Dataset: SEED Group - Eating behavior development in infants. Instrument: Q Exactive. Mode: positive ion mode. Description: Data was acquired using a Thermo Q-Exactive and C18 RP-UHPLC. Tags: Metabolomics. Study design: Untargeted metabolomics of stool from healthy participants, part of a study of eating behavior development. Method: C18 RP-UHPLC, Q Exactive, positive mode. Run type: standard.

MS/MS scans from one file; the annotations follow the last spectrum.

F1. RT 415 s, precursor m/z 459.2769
- ++++ above 50% of base peak: 89.0597 [C4H9O2+ (*CCOCCO)]
- +++ 20-50%: 133.0858 [C6H13O3+ (*CCOCCOCCO)]
- ++ 5-20%: 73.0287 [C3H5O2+]	173.0519	177.1123 [C8H17O4+ (*CCOCCOCCOCCO)]	390.8564
- + below 5%: 302.8277	447.3451
F2. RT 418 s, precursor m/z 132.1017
- ++++ above 50% of base peak: 86.0964 [C5H12N+ (CH2O2 lost)]
- +++ 20-50%: 88.0042
- ++ 5-20%: 69.0701 [C5H9+ (CH5NO2 lost)]	88.0231	89.0019	97.0094	98.0071	115.9639
- + below 5%: 56.9652	60.0447	77.0129	79.0179	87.0997	97.0283	114.0913	116.9719	117.9594	122.0190	132.1017 [precursor]
F3. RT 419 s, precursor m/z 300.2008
- ++++ above 50% of base peak: 89.0596 [C4H9O2+ (*CCOCCO)]	133.0858 [C6H13O3+ (*CCOCCOCCO)]
- +++ 20-50%: 283.1744 [C12H27O7+ (NH3 lost)]
- ++ 5-20%: 177.1120	282.2778
- + below 5%: 57.0703	69.0703	87.0439	95.0856	107.0700	195.1221	204.9331	239.1488	283.2818	284.1772
F4. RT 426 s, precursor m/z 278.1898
- ++++ above 50% of base peak: 278.1897 [precursor]
- +++ 20-50%: 91.0542 [C7H7+]	105.0697 [C8H9+]	117.0696 [C9H9+]	204.0433	233.1325 [C18H17+ (C2H7N lost)]
- ++ 5-20%: 80.9479	84.0808 [C5H10N+]	124.0869	155.0856 [C12H11+]	156.0110	191.0854 [C15H11+ (C5H13N lost)]	213.9228	218.1089 [C17H14+•]
- + below 5%: 58.0656 [C3H8N+]	90.9767	108.0441	149.0235	178.0779	183.9118	205.1016 [C16H13+ (C4H11N lost)]	219.0564
F5. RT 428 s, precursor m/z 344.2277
- ++++ above 50% of base peak: 89.0597 [C4H9O2+ (*CCOCCO)]	133.0859 [C6H13O3+ (*CCOCCOCCO)]
- +++ 20-50%: 327.2011 [C14H31O8+ (NH3 lost)]
- ++ 5-20%: 177.1118 [C8H17O4+ (*CCOCCOCCOCCO)]
- + below 5%: 87.0440	90.0630	107.0703	221.1389	239.1478	283.1749	328.2046
F6. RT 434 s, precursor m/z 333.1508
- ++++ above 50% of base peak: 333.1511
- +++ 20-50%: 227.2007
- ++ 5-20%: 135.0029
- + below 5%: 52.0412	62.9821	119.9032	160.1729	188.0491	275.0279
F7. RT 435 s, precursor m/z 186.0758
- ++++ above 50% of base peak: 126.0549 [C6H8NO2+ (C2H4O2 lost)]
- +++ 20-50%: 84.0444 [C4H6NO+]	144.0654 [C6H10NO3+ (C2H2O lost)]
- ++ 5-20%: 84.9598	98.0599 [C5H8NO+ (C3H4O3 lost)]	124.0392 [C6H6NO2+ (C2H6O2 lost)]	168.0653 [C8H10NO3+ (H2O lost)]	186.0760 [precursor]
- + below 5%: 60.0448	70.0654	86.0965 [C5H12N+ (C3O4 lost)]	96.0442	97.0285 [C5H5O2+ (C3H7NO2 lost)]	114.0547	118.9673	119.9753	127.0387	127.0582	128.1068	140.1429	145.1335	168.1379
F8. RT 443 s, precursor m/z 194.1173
- ++++ above 50% of base peak: 135.0439 [C8H7O2+ (C3H9N lost)]	194.1173 [precursor]
- ++ 5-20%: 58.0655 [C3H8N+]	89.0596	98.0599 [C5H8NO+ (C6H8O lost)]
- + below 5%: 70.0654	81.0335	98.0962	107.0491 [C7H7O+ (C4H9NO lost)]	126.0544	133.0859	136.0474	136.1118	148.1118	149.0593	152.0701 [C8H10NO2+ (C3H6 lost)]	176.1072
F9. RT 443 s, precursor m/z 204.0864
- ++++ above 50% of base peak: 84.0444 [C4H6NO+]	126.0549 [C6H8NO2+ (C2H6O3 lost)]
- +++ 20-50%: 113.9636
- ++ 5-20%: 60.0448 [C2H6NO+]	97.0282 [C5H5O2+]	112.1120	129.1385	131.9741	138.0546 [C7H8NO2+ (CH6O3 lost)]	144.0651 [C6H10NO3+ (C2H4O2 lost)]	162.9063	185.1360	186.0759 [C8H12NO4+ (H2O lost)]	204.0853 [precursor]
- + below 5%: 96.0443	98.0598	102.0546	114.0547	127.0386	158.1176	162.0755	168.0654
F10. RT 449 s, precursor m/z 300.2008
- ++++ above 50% of base peak: 89.0597 [C4H9O2+ (*CCOCCO)]	133.0858 [C6H13O3+ (*CCOCCOCCO)]
- +++ 20-50%: 283.1744 [C12H27O7+ (NH3 lost)]
- ++ 5-20%: 177.1119
- + below 5%: 57.0705	58.0655	69.0702	87.0442	107.0700	185.8897	195.1230	239.1492 [C10H23O6+ (*OCCOCCOCCOCCOCCO)]	283.2045	284.1775
F11. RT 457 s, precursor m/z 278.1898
- ++++ above 50% of base peak: 278.1899 [precursor]
- +++ 20-50%: 91.0543 [C7H7+]	105.0701 [C8H9+]	204.0437	233.1323 [C18H17+ (C2H7N lost)]
- ++ 5-20%: 84.0808 [C5H10N+]	117.0695 [C9H9+]	124.0868	156.0112	191.0854 [C15H11+ (C5H13N lost)]	213.9224	219.0571
- + below 5%: 80.9481	90.9767	108.0444	149.0233	150.8522	155.0854 [C12H11+]	171.1391	192.0913	205.1009 [C16H13+ (C4H11N lost)]	218.1102
F12. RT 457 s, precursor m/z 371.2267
- ++++ above 50% of base peak: 89.0597 [C4H9O2+ (*CCOCCO)]
- +++ 20-50%: 133.0859 [C6H13O3+ (*CCOCCOCCO)]
- ++ 5-20%: 73.0286 [C3H5O2+]	177.1116 [C8H17O4+ (*CCOCCOCCOCCO)]	184.8893
- + below 5%: 87.0441 [C4H7O2+]	90.0630	91.9600	107.0705	131.0699	327.2027	342.8872

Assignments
F1 (459.2769): decaethylene glycol, OCCOCCOCCOCCOCCOCCOCCOCCOCCOCCO; C20H42O11, [M+H]+. No standard was run. Class: Organooxygen compounds.
Ranked candidates for C20H42O11 [M+H]+: 91% decaethylene glycol, OCCOCCOCCOCCOCCOCCOCCOCCOCCOCCO | 9% something else
F2 (132.1017): Ion C6H14NO2+, likely [M+H]+ of C6H13NO2; structure open. Class: Carboxylic acids and derivatives.
Ranked candidates for C6H13NO2 [M+H]+: 12% Leucine, CC(C)CC(N)C(=O)O | 6% Isoleucine, CCC(C)C(N)C(=O)O | 4% Norleucine, CCCCC(N)C(=O)O | 78% something else
F3 (300.2008): Hexaethylene glycol, OCCOCCOCCOCCOCCOCCO; C12H26O7, [M+NH4]+. No standard was run. Class: Organooxygen compounds.
Ranked candidates for C12H26O7 [M+NH4]+: 94% Hexaethylene glycol, OCCOCCOCCOCCOCCOCCO | 6% something else
F4 (278.1898): Composition C20H24N+; not identified further. Class: Dibenzocycloheptenes.
F5 (344.2277): heptaethylene glycol, OCCOCCOCCOCCOCCOCCOCCO; C14H30O8, [M+NH4]+. No standard was run. Class: Organooxygen compounds.
Ranked candidates for C14H30O8 [M+NH4]+: 96% heptaethylene glycol, OCCOCCOCCOCCOCCOCCOCCO | 4% something else
F6 (333.1508): Unknown.
F7 (186.0758): Composition C8H12NO4+; not identified further.
Ranked candidates: 6% CC(=O)NC1C2OCC(O2)C(O)C1O as [M+H-H2O]+ | 5% N-acetylglucosamine, CC(=O)NC1C(O)OC(CO)C(O)C1O as [M+H-2H2O]+ | 3% CC(=O)NC1=CC(O)C(CO)OC1O as [M+H-H2O]+ | 86% something else
F8 (194.1173): Composition C11H16NO2+; not identified further.
Ranked candidates for C11H16NO2 [M]+: 6% C[N+](C)(C)CC(=O)c1ccc(O)cc1 (in silico) | 4% (4-carboxyphenyl)methyl-trimethylazanium, C[N+](C)(C)Cc1ccc(C(=O)O)cc1 | 90% something else
F9 (204.0864): Composition C8H14NO5+; not identified further.
F10 (300.2008): Hexaethylene glycol, OCCOCCOCCOCCOCCOCCO; C12H26O7, [M+NH4]+. No standard was run. Class: Organooxygen compounds.
Ranked candidates for C12H26O7 [M+NH4]+: 95% Hexaethylene glycol, OCCOCCOCCOCCOCCOCCO | 5% something else
F11 (278.1898): Composition C20H24N+; not identified further. Class: Dibenzocycloheptenes.
F12 (371.2267): Octaethylene glycol, OCCOCCOCCOCCOCCOCCOCCOCCO; C16H34O9, [M+H]+. No standard was run. Class: Organooxygen compounds.
Ranked candidates for C16H34O9 [M+H]+: 91% Octaethylene glycol, OCCOCCOCCOCCOCCOCCOCCOCCO | 9% something else
